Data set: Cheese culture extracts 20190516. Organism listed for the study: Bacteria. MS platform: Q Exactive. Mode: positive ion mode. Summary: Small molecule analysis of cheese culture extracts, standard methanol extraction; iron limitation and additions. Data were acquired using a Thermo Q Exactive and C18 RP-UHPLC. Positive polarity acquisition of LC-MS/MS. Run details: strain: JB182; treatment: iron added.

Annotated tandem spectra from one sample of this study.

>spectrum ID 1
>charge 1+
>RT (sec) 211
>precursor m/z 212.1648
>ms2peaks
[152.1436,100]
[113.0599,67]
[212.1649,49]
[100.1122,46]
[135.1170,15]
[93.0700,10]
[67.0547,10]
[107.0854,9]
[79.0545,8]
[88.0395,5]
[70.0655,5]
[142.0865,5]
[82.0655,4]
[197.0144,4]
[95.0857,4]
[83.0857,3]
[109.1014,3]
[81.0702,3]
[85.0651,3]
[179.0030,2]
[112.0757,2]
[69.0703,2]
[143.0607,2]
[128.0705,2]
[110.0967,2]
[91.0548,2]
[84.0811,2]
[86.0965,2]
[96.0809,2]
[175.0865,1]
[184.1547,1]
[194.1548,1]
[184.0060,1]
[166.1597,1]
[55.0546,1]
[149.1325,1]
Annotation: Ion formula C12H22NO2+; adduct and structure open. (p = 0.99).
Peaks:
- m/z 212.1649 precursor
- m/z 152.1436 C10H18N+ (loss of C2H4O2)
- m/z 142.0865 C7H12NO2+ (loss of C5H10)
- m/z 135.1170 C10H15+ (loss of C2H7NO2)
- m/z 113.0599 C6H9O2+ (loss of C6H13N)
- m/z 107.0854 C8H11+ (loss of C4H11NO2)
- m/z 100.1122 C6H14N+ (loss of C6H8O2)
- m/z 93.0700 C7H9+ (loss of C5H13NO2)
- m/z 88.0395 C3H6NO2+ (loss of C9H16)
- m/z 82.0655 C5H8N+ (loss of C7H14O2)
- m/z 79.0545 C6H7+ (loss of C6H15NO2)
- m/z 70.0655 C4H8N+ (loss of C8H14O2)
- m/z 67.0547 C5H7+ (loss of C7H15NO2)

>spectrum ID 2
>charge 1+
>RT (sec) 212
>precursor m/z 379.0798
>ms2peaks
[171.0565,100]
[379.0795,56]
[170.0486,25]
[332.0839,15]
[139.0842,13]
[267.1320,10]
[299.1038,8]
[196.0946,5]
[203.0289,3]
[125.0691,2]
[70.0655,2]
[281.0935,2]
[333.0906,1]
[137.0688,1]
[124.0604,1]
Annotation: No confident match or formula.

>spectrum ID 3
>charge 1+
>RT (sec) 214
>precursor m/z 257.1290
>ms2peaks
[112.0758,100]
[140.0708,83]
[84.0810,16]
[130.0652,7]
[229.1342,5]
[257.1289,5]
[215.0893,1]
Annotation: Ion formula C15H17N2O2+; adduct and structure open. (p = 1.00).
Peaks:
- m/z 257.1289 precursor
- m/z 229.1342 C14H17N2O+ (loss of CO)
- m/z 140.0708 C7H10NO2+ (loss of C8H7N)
- m/z 130.0652 C9H8N+ (loss of C6H9NO2)
- m/z 112.0758 C6H10NO+ (loss of C9H7NO)
- m/z 84.0810 C5H10N+ (loss of C10H7NO2)

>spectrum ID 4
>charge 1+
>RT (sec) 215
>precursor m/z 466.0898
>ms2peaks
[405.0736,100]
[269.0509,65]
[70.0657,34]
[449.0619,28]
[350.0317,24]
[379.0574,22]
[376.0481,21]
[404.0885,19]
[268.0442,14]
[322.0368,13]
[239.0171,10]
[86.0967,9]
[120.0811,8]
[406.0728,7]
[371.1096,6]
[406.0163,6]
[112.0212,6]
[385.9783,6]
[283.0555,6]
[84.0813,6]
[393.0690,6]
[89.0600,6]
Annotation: Formula C17H21N3O9S ([M+Na]+), rings plus double bonds: 9. No structure assigned.
Peaks:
- m/z 449.0619 C17H18N2NaO9S+ (loss of NH3)
- m/z 405.0736 C16H18N2NaO7S+ (loss of CH3NO2)
- m/z 404.0885 C16H19N3NaO6S+ (loss of CH2O3)
- m/z 379.0574 C14H16N2NaO7S+ (loss of C3H5NO2)
- m/z 376.0481 C17H14NO7S+ (loss of H7N2NaO2)
- m/z 371.1096 C15H19N2O9+ (loss of C2H2NNaS)
- m/z 350.0317 C13H13NNaO7S+ (loss of C4H8N2O2)
- m/z 322.0368 C12H13NNaO6S+ (loss of C5H8N2O3)
- m/z 283.0555 C11H11N2O7+ (loss of C6H10NNaO2S)
- m/z 120.0811 C8H10N+
- m/z 112.0212 C5H6NS+
- m/z 89.0600 C4H9O2+
- m/z 86.0967 C5H12N+
- m/z 84.0813 C5H10N+
- m/z 70.0657 C4H8N+

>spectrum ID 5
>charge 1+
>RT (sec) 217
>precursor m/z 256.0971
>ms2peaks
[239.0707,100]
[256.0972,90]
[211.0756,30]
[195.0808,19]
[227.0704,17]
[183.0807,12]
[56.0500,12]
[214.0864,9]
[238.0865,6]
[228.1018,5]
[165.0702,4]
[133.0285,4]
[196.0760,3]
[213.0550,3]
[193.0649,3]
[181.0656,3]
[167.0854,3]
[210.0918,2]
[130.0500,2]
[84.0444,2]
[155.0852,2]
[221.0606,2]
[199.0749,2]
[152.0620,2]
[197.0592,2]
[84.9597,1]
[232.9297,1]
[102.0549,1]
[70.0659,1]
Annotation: Ion formula C15H14NO3+; adduct and structure open. (p = 0.98).
Peaks:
- m/z 256.0972 precursor
- m/z 239.0707 C15H11O3+ (loss of NH3)
- m/z 238.0865 C15H12NO2+ (loss of H2O)
- m/z 228.1018 C14H14NO2+ (loss of CO)
- m/z 227.0704 C14H11O3+ (loss of CH3N)
- m/z 214.0864 C13H12NO2+ (loss of C2H2O)
- m/z 211.0756 C14H11O2+ (loss of CH3NO)
- m/z 195.0808 C14H11O+ (loss of CH3NO2)
- m/z 183.0807 C13H11O+ (loss of C2H3NO2)
- m/z 165.0702 C13H9+ (loss of C2H5NO3)
- m/z 56.0500 C3H6N+

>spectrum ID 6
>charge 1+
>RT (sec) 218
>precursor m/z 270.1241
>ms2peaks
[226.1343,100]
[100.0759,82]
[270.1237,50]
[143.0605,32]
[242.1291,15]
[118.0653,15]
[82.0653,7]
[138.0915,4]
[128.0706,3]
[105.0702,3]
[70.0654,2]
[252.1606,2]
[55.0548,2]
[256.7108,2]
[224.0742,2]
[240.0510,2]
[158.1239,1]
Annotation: Ion formula C15H16N3O2+; adduct and structure open. (p = 0.98).
Peaks:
- m/z 270.1237 precursor
- m/z 242.1291 C14H16N3O+ (loss of CO)
- m/z 226.1343 C14H16N3+ (loss of CO2)
- m/z 143.0605 C9H7N2+ (loss of C6H9NO2)
- m/z 138.0915 C8H12NO+ (loss of C7H4N2O)
- m/z 118.0653 C8H8N+ (loss of C7H8N2O2)
- m/z 100.0759 C5H10NO+ (loss of C10H6N2O)
- m/z 82.0653 C5H8N+ (loss of C10H8N2O2)

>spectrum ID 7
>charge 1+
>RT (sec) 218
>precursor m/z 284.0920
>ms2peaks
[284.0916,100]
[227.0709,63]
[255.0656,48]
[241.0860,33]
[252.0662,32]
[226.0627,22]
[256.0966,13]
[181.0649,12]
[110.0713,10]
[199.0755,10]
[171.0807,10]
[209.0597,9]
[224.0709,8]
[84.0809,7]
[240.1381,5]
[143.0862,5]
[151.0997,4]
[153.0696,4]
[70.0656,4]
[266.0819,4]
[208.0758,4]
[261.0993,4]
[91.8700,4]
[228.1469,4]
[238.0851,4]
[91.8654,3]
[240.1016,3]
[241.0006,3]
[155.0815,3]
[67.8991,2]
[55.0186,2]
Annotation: Ion formula C16H14NO4+; adduct and structure open. (p = 0.99).
Peaks:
- m/z 284.0916 precursor
- m/z 266.0819 C16H12NO3+ (loss of H2O)
- m/z 256.0966 C15H14NO3+ (loss of CO)
- m/z 255.0656 C15H11O4+ (loss of CH3N)
- m/z 252.0662 C15H10NO3+ (loss of CH4O)
- m/z 241.0860 C15H13O3+ (loss of HNCO)
- m/z 240.1016 C15H14NO2+ (loss of CO2)
- m/z 227.0709 C14H11O3+ (loss of C2H3NO)
- m/z 226.0627 C14H10O3+•
- m/z 224.0709 C14H10NO2+ (loss of C2H4O2)
- m/z 209.0597 C14H9O2+ (loss of C2H5NO2)
- m/z 208.0758 C14H10NO+ (loss of C2H4O3)
- m/z 199.0755 C13H11O2+ (loss of C3H3NO2)
- m/z 181.0649 C13H9O+ (loss of C3H5NO3)
- m/z 171.0807 C12H11O+ (loss of C4H3NO3)
- m/z 153.0696 C12H9+ (loss of C4H5NO4)
- m/z 143.0862 C11H11+ (loss of C5H3NO4)
- m/z 70.0656 C4H8N+

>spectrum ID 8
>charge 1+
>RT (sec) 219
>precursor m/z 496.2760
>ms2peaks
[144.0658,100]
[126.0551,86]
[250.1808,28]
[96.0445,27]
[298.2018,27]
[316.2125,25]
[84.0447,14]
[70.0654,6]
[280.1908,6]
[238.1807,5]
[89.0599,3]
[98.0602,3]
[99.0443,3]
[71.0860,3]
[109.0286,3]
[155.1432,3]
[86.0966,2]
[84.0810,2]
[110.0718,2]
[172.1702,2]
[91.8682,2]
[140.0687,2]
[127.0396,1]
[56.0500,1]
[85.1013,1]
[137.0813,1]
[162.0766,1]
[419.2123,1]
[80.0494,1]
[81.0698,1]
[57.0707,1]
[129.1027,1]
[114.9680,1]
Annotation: Likely formula C22H41NO11 ([M+H]+, ion C22H42NO11+). Class: Organooxygen compounds. (p = 0.98).
Peaks:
- m/z 316.2125 C16H30NO5+ (loss of C6H12O6)
- m/z 298.2018 C16H28NO4+ (loss of C6H14O7)
- m/z 250.1808 C15H24NO2+
- m/z 238.1807 C14H24NO2+
- m/z 144.0658 C6H10NO3+
- m/z 126.0551 C6H8NO2+
- m/z 96.0445 C5H6NO+
- m/z 84.0447 C4H6NO+
- m/z 70.0654 C4H8N+

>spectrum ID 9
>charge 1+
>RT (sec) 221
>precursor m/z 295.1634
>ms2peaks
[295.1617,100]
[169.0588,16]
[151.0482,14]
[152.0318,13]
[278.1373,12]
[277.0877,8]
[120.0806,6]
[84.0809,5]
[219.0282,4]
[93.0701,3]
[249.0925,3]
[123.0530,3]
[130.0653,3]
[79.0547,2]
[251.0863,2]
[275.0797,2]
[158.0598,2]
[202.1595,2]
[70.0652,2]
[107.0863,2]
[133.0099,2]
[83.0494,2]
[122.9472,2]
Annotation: Likely formula C13H24N2O4 ([M+Na]+, ion C13H24N2NaO4+). Class: Carboxylic acids and derivatives. (p = 1.00).
Peaks:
- m/z 295.1617 precursor
- m/z 278.1373 C13H21NNaO4+ (loss of NH3)
- m/z 169.0588 C5H10N2NaO3+ (loss of C8H14O)
- m/z 158.0598 C10H8NO+ (loss of C3H16NNaO3)
- m/z 152.0318 C5H7NNaO3+ (loss of C8H17NO)
- m/z 151.0482 C5H8N2NaO2+ (loss of C8H16O2)
- m/z 130.0653 C9H8N+ (loss of C4H16NNaO4)
- m/z 123.0530 C4H8N2NaO+ (loss of C9H16O3)
- m/z 120.0806 C8H10N+ (loss of C5H14NNaO4)
- m/z 107.0863 C8H11+ (loss of C5H13N2NaO4)
- m/z 93.0701 C7H9+
- m/z 84.0809 C5H10N+
- m/z 83.0494 C5H7O+
- m/z 79.0547 C6H7+
- m/z 70.0652 C4H8N+
Structure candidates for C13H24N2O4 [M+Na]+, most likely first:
- N-octanoylglutamine, CCCCCCCC(=O)NC(CCC(N)=O)C(=O)O 0.30
- none of these 0.70

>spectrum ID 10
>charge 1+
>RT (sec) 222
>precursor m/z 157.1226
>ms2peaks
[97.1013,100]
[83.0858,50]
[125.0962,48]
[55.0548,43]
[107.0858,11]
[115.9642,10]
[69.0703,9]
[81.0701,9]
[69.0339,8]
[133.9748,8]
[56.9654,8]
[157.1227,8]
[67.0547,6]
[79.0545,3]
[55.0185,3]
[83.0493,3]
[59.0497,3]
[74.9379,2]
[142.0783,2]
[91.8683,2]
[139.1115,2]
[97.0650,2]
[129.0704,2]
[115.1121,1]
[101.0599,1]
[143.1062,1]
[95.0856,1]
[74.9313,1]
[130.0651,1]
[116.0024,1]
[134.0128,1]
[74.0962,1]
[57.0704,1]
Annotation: Ion formula C9H17O2+; adduct and structure open. (p = 1.00).
Peaks:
- m/z 157.1227 precursor
- m/z 125.0962 C8H13O+ (loss of CH4O)
- m/z 107.0858 C8H11+ (loss of CH6O2)
- m/z 97.1013 C7H13+ (loss of C2H4O2)
- m/z 83.0858 C6H11+ (loss of C3H6O2)
- m/z 81.0701 C6H9+ (loss of C3H8O2)
- m/z 69.0703 C5H9+ (loss of C4H8O2)
- m/z 69.0339 C4H5O+ (loss of C5H12O)
- m/z 67.0547 C5H7+ (loss of C4H10O2)
- m/z 55.0548 C4H7+ (loss of C5H10O2)

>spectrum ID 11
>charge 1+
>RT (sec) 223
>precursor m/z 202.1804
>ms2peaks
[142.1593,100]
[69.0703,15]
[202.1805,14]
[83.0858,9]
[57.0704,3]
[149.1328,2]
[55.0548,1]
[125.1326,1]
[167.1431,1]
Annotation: Likely formula C11H23NO2 ([M+H]+, ion C11H24NO2+). (p = 0.99).
Peaks:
- m/z 202.1805 precursor
- m/z 142.1593 C9H20N+ (loss of C2H4O2)
- m/z 83.0858 C6H11+ (loss of C5H13NO2)
- m/z 69.0703 C5H9+ (loss of C6H15NO2)

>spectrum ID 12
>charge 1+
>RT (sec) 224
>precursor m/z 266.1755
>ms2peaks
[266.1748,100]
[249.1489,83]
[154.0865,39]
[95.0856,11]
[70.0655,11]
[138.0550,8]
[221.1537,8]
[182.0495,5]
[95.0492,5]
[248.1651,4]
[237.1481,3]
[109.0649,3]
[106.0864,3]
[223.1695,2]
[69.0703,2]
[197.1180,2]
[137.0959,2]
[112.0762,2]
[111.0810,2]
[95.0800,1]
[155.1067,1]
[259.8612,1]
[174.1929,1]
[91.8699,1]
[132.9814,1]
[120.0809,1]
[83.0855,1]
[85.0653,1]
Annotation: Ion formula C15H24NO3+; adduct and structure open. (p = 1.00).
Peaks:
- m/z 266.1748 precursor
- m/z 249.1489 C15H21O3+ (loss of NH3)
- m/z 248.1651 C15H22NO2+ (loss of H2O)
- m/z 221.1537 C14H21O2+ (loss of CH3NO)
- m/z 154.0865 C8H12NO2+ (loss of C7H12O)
- m/z 138.0550 C7H8NO2+ (loss of C8H16O)
- m/z 95.0856 C7H11+ (loss of C8H13NO3)
- m/z 95.0492 C6H7O+ (loss of C9H17NO2)
- m/z 70.0655 C4H8N+ (loss of C11H16O3)

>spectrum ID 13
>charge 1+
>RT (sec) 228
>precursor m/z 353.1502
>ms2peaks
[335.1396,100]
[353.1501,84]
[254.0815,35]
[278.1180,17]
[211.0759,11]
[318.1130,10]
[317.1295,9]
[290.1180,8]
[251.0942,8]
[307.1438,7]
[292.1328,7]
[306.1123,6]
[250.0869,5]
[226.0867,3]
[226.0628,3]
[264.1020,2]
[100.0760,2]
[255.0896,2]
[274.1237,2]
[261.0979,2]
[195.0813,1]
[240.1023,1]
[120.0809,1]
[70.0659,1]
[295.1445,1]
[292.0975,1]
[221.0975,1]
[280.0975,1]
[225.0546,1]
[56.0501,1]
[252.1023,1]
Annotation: Ion formula C20H21N2O4+; adduct and structure open. (p = 1.00).
Peaks:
- m/z 353.1501 precursor
- m/z 335.1396 C20H19N2O3+ (loss of H2O)
- m/z 318.1130 C20H16NO3+ (loss of H2O + NH3)
- m/z 317.1295 C20H17N2O2+ (loss of 2 H2O)
- m/z 307.1438 C19H19N2O2+ (loss of CH2O2)
- m/z 306.1123 C19H16NO3+ (loss of CH5NO)
- m/z 292.1328 C19H18NO2+ (loss of CH3NO2)
- m/z 290.1180 C19H16NO2+ (loss of CH5NO2)
- m/z 278.1180 C18H16NO2+ (loss of C2H5NO2)
- m/z 254.0815 C15H12NO3+ (loss of C5H9NO)
- m/z 250.0869 C16H12NO2+ (loss of C4H9NO2)
- m/z 211.0759 C14H11O2+ (loss of C6H10N2O2)

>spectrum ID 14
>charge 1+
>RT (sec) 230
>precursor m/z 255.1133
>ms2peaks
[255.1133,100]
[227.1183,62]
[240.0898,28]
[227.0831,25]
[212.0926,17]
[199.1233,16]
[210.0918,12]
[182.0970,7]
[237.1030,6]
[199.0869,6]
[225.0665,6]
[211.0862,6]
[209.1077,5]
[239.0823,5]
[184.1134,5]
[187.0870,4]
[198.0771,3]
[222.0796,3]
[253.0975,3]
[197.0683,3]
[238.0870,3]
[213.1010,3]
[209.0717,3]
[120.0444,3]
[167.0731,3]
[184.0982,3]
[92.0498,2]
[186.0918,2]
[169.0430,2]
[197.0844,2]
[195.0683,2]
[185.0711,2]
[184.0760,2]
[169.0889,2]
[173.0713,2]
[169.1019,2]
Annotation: Likely formula C15H14N2O2 ([M+H]+, ion C15H15N2O2+). (p = 0.91).
Peaks:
- m/z 255.1133 precursor
- m/z 240.0898 C14H12N2O2+•
- m/z 239.0823 C14H11N2O2+ (loss of CH4)
- m/z 238.0870 C15H12NO2+ (loss of NH3)
- m/z 237.1030 C15H13N2O+ (loss of H2O)
- m/z 227.1183 C14H15N2O+ (loss of CO)
- m/z 225.0665 C13H9N2O2+ (loss of C2H6)
- m/z 211.0862 C13H11N2O+ (loss of C2H4O)
- m/z 210.0918 C14H12NO+ (loss of CH3NO)
- m/z 209.1077 C14H13N2+ (loss of CH2O2)
- m/z 209.0717 C13H9N2O+ (loss of C2H6O)
- m/z 199.1233 C13H15N2+ (loss of C2O2)
- m/z 199.0869 C12H11N2O+ (loss of C3H4O)
- m/z 187.0870 C11H11N2O+ (loss of C4H4O)
- m/z 182.0970 C13H12N+ (loss of C2H3NO2)
- m/z 120.0444 C7H6NO+ (loss of C8H9NO)

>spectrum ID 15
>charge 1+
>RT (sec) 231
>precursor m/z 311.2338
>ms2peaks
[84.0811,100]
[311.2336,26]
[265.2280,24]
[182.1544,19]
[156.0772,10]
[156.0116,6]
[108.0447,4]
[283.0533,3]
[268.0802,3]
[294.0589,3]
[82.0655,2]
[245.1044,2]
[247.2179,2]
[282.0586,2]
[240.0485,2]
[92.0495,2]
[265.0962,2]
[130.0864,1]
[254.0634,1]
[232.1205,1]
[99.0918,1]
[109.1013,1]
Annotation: Ion formula C17H31N2O3+; adduct and structure open. (p = 0.99).
Peaks:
- m/z 311.2336 precursor
- m/z 265.2280 C16H29N2O+ (loss of CH2O2)
- m/z 182.1544 C11H20NO+ (loss of C6H11NO2)
- m/z 84.0811 C5H10N+

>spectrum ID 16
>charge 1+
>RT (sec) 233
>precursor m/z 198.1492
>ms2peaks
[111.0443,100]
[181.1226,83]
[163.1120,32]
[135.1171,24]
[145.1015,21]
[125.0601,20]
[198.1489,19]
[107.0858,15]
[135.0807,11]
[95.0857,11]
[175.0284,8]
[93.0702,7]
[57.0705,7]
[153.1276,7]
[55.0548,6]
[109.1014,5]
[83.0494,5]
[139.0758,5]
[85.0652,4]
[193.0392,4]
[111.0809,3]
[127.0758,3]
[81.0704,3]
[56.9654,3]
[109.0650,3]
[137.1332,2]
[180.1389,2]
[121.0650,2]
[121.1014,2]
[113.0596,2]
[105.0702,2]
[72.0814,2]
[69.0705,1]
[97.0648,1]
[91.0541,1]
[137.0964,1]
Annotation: Ion formula C11H20NO2+; adduct and structure open. (p = 0.99).
Peaks:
- m/z 198.1489 precursor
- m/z 181.1226 C11H17O2+ (loss of NH3)
- m/z 163.1120 C11H15O+ (loss of H2O + NH3)
- m/z 153.1276 C10H17O+ (loss of CH3NO)
- m/z 145.1015 C11H13+ (loss of 2 H2O + NH3)
- m/z 139.0758 C8H11O2+ (loss of C3H9N)
- m/z 135.1171 C10H15+ (loss of CH5NO2)
- m/z 135.0807 C9H11O+ (loss of C2H9NO)
- m/z 125.0601 C7H9O2+ (loss of C4H11N)
- m/z 111.0443 C6H7O2+ (loss of C5H13N)
- m/z 109.1014 C8H13+ (loss of C3H7NO2)
- m/z 107.0858 C8H11+ (loss of C3H9NO2)
- m/z 95.0857 C7H11+ (loss of C4H9NO2)
- m/z 93.0702 C7H9+ (loss of C4H11NO2)
- m/z 85.0652 C5H9O+ (loss of C6H11NO)
- m/z 83.0494 C5H7O+ (loss of C6H13NO)
- m/z 57.0705 C4H9+ (loss of C7H11NO2)
- m/z 55.0548 C4H7+ (loss of C7H13NO2)

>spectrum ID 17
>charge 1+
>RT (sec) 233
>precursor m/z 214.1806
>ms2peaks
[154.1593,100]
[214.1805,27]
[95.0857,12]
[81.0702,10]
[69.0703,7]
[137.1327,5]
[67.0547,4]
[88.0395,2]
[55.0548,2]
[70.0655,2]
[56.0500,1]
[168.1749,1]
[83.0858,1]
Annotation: Likely formula C12H23NO2 ([M+H]+, ion C12H24NO2+). (p = 0.72).
Peaks:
- m/z 214.1805 precursor
- m/z 154.1593 C10H20N+ (loss of C2H4O2)
- m/z 137.1327 C10H17+ (loss of C2H7NO2)
- m/z 95.0857 C7H11+ (loss of C5H13NO2)
- m/z 81.0702 C6H9+ (loss of C6H15NO2)
- m/z 69.0703 C5H9+ (loss of C7H15NO2)
Structure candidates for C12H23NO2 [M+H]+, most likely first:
- 3-aminododec-6-enoic acid, CCCCCC=CCCC(N)CC(=O)O 0.32
- none of these 0.68

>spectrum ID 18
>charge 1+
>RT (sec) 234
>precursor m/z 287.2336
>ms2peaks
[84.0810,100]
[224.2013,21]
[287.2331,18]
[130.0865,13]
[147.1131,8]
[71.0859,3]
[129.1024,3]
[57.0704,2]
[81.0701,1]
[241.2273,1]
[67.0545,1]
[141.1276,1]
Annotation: Likely formula C15H30N2O3 ([M+H]+, ion C15H31N2O3+). (p = 1.00).
Peaks:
- m/z 287.2331 precursor
- m/z 224.2013 C14H26NO+ (loss of CH5NO2)
- m/z 147.1131 C6H15N2O2+ (loss of C9H16O)
- m/z 130.0865 C6H12NO2+ (loss of C9H19NO)
- m/z 84.0810 C5H10N+
Structure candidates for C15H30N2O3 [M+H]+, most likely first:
- 2-amino-6-(nonanoylamino)hexanoic acid, CCCCCCCCC(=O)NCCCCC(N)C(=O)O (in silico) 0.10
- CC(C)CCCCCC(=O)NC(CCCCN)C(=O)O (in silico) 0.06
- Lys-C9:0, CCCCCCCCC(=O)NC(CCCCN)C(=O)O (in silico) 0.04
- none of these 0.80
